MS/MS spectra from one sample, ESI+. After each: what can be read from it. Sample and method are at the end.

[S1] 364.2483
57.0697 60 C4H9+
91.0542 262 C7H7+
95.0482 54
95.0861 100 C7H11+
119.0489 99 C8H7O+
123.0435 72 C7H7O2+
136.0760 950 C8H10NO+
137.0808 88
147.0453 61 C9H7O2+
165.0550 434 C9H9O3+
166.0604 54
182.0822 999 C9H12NO3+
183.0827 71
183.1749 78 C12H23O+
Best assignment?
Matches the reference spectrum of N-Dodecanoyl-L-Tyrosine. Formula C21H33NO4, ion [M+H]+, structure CCCCCCCCCCCC(=O)NC(Cc1ccc(O)cc1)C(=O)O. The spectrum does not place double bonds or branches. tR 15.3 min.

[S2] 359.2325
57.0669 47
71.0863 126
81.0694 46
91.0521 52
111.0265 38
115.0555 86
116.0462 40
117.0576 153 C8H7N+•
117.0700 34
118.0657 560 C8H8N+
130.0668 210
131.0672 46
132.0802 76 C9H10N+
133.0833 34
142.0661 216 C10H8N+
143.0726 150 C10H9N+•
144.0815 153 C10H10N+
146.0599 164 C9H8NO+
155.1423 67
159.0917 177 C10H11N2+
160.0942 49
162.0520 41
168.0803 46
170.0577 132
174.1296 47
188.0710 999 C11H10NO2+
189.0768 67
193.9425 34
205.0979 238 C11H13N2O2+
295.1426 40
299.2795 46
309.0805 57
Which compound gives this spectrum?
C21H30N2O3, [M+H]+: C10:0 N-Acyl Tryptophan or an isomer (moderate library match). CCCCCCCCCC(=O)NC(Cc1c[nH]c2ccccc12)C(=O)O. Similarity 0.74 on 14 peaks. tR 15.1 min.

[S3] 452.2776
55.0537 365 C4H7+
59.0476 112
67.0519 110
69.0697 94 C5H9+
70.0328 117
79.0543 97 C6H7+
81.0679 102
83.0875 143
95.0857 97 C7H11+
106.9484 63
107.0872 89
109.1041 102
115.0534 73 C9H7+
121.0641 68 C8H9O+
121.1014 180 C9H13+
123.1179 128 C9H15+
135.1161 162 C10H15+
136.0610 63 C4H10NO4+
139.1102 63
140.0674 97
142.9384 65
180.0997 89
181.9901 83
198.0654 175
200.0428 70
214.9141 81
216.0642 78 C5H15NO6P+
217.0770 63
219.2133 70
219.2237 68
251.1255 97
251.1591 65
311.2594 999 C19H35O3+
312.2635 164
335.0068 89
345.9214 73
Annotation?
Fragments are those of a lysophosphatidylethanolamine. Mass fits LPE 16:1, C21H42NO7P, as [M+H]+. Double-bond position and branching are not determined. tR 15.3 min.

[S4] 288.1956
55.0534 26 C4H7+
70.0669 24
91.0548 34 C7H7+
105.0341 51 C7H5O+
116.0506 99 C8H6N+
117.0691 29 C9H9+
118.0669 28
120.0466 33
121.0156 19
121.0464 24
125.0992 42
130.0675 55
131.0659 28
144.0443 147 C9H6NO+
144.0854 33
146.0615 35
147.0670 30
153.0376 25
158.0608 245 C10H8NO+
159.0683 420 C10H9NO+•
160.0727 29
171.0691 43 C11H9NO+•
172.0756 297 C11H10NO+
175.0625 43 C10H9NO2+•
184.0757 23
186.0915 160 C12H12NO+
187.0950 35
190.0880 22
199.0944 23
200.1111 19
215.1246 37
244.0497 22
246.1828 30
251.1500 28
251.8233 42
288.1950 999 precursor
Identity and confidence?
Composition C18H26NO2+; not identified further. Class: Quinolines and derivatives. Confidence 1.00. tR 15.2 min.

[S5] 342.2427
55.0547 230 C4H7+
67.0553 194 C5H7+
77.0036 115
93.0683 79
103.0548 79 C8H7+
111.1159 63
117.0596 88
130.0654 227 C9H8N+
145.0526 203 C9H7NO+•
149.0981 68
151.1494 68
154.0631 85
159.0681 378 C10H9NO+•
160.0776 230
161.0698 96
170.0591 96
172.0763 531 C11H10NO+
173.0783 60
176.1066 66 C11H14NO+
180.0812 82 C13H10N+
183.0712 145
184.0769 101 C12H10NO+
198.0909 999 C13H12NO+
199.0975 118
210.0955 66
223.0929 77
243.1335 79
324.2312 687
325.2135 55
325.2358 304
335.1444 44
342.2431 364 precursor
Identity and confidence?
Composition C22H32NO2+; not identified further. Confidence 0.97. tR 15.1 min.

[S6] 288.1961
57.0701 38 C4H9+
70.0631 32
91.0532 38
93.0515 19
110.0694 75
116.0497 44 C8H6N+
117.0572 29
118.0649 21 C8H8N+
120.0456 28
120.0644 22
121.0122 40
121.0470 27
130.0262 15
130.0653 202 C9H8N+
131.0698 37
143.0742 52 C10H9N+•
144.0446 39 C9H6NO+
144.0765 17
146.0585 28
146.0958 23 C10H12N+
156.0789 28
158.0596 212 C10H8NO+
159.0683 299 C10H9NO+•
159.1007 33
160.0706 60
162.0554 102 C9H8NO2+
172.0750 48 C11H10NO+
173.0819 78
175.0649 25
179.0749 24
184.0719 57
186.0911 238 C12H12NO+
187.0943 25
199.1966 17
271.1862 30
288.1953 999 precursor
Identity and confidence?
Composition C18H26NO2+; not identified further. Confidence 1.00. tR 15.2 min.

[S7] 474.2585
55.0536 150 C4H7+
57.0321 99
67.0541 62 C5H7+
69.0692 76 C5H9+
79.0518 32
83.0858 75 C6H11+
95.0854 34
97.1031 54
109.1041 38
114.0376 33
120.9667 662
135.1155 41
136.0595 48
145.9984 32
164.0082 999 C2H8NNaO4P+
165.0126 34
311.2584 369 C19H35O3+
312.2648 39
313.2621 32
333.2369 34
431.2168 165 C19H37NaO7P+ (loss of C2H5N)
432.2193 50
474.2608 97 precursor
Identity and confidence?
Ion C21H42NNaO7P+, likely [M+Na]+ of C21H42NO7P; structure open. Confidence 0.95. tR 15.1 min.

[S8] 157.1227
55.0537 344 C4H7+
69.0317 58
69.0686 377
71.0860 49 C5H11+ (loss of C4H6O2)
81.0692 72 C6H9+ (loss of C3H8O2)
83.0486 63 C5H7O+ (loss of C4H10O)
93.0688 105
97.1009 999 C7H13+ (loss of C2H4O2)
98.1035 95
101.0603 100 C5H9O2+ (loss of C4H8)
111.1159 86
111.1250 61
116.0492 53
What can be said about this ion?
Composition C9H17O2+; not identified further. Confidence 0.92. tR 15.2 min.

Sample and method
Source: Pseudomonas aeruginosa
Instrument: timsTOF Pro
Method: reversed-phase C18 LC-MS, ESI positive, timsTOF Pro
Material: bacterial cell pellet
Time: grown to OD600 about 2
Strain: isolate ZG302383
Medium: LB medium
Extract: methanol
Project: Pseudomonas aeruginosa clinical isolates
Tags: Pseudomonas aeruginosa
Accession: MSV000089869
